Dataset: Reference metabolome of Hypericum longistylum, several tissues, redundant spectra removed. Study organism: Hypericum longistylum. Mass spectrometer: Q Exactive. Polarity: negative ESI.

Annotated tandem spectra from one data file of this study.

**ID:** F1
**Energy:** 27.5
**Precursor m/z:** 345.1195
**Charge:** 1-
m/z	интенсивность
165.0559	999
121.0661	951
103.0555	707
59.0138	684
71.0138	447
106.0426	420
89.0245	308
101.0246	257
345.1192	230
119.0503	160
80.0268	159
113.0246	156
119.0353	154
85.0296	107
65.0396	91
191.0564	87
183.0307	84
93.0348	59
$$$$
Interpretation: C15H21O9-; most likely C15H22O9 as [M-H]-. No structure assigned.
Possible structures for C15H22O9 [M-H]- (probability): aucubin, OCC1=CC(O)C2C=COC(OC3OC(CO)C(O)C(O)C3O)C12 22% | 8-epi-Grandifloric acid, O=C(O)C1CCC2C=COC(OC3OC(CO)C(O)C(O)C3O)C21 12% | not listed 66%

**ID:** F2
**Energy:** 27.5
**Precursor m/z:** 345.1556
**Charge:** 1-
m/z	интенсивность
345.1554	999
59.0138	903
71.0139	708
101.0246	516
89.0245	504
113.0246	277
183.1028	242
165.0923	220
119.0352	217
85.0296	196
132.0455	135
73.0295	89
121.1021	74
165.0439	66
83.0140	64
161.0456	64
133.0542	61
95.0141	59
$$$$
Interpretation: C16H25O8-; most likely C16H26O8 as [M-H]-. No structure assigned.

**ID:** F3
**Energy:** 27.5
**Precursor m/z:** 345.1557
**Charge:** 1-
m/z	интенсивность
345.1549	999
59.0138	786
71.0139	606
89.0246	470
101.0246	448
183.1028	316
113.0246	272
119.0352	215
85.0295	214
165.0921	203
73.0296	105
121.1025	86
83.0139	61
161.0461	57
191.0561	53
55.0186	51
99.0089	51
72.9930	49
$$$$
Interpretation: C16H25O8-; most likely C16H26O8 as [M-H]-. No structure assigned.

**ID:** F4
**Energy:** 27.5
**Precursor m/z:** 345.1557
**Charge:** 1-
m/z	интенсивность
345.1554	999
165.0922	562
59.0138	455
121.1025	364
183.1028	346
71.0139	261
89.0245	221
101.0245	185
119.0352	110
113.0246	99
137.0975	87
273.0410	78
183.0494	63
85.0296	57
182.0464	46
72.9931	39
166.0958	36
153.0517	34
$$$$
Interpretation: Level 3: related to the [M-H]- ion of Hydroxytyrosol 1-O-glucoside, OCC1OC(OCCc2ccc(O)c(O)c2)C(O)C(O)C1O, with +C2H6 (+30.0470 Da). 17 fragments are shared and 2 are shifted. So [M-H]- of C16H26O8. The formula is firmer than the structure.

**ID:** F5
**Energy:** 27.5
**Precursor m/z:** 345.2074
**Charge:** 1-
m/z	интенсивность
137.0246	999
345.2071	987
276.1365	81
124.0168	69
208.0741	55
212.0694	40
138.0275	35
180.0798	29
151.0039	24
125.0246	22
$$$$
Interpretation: The ion is C21H29O4-.
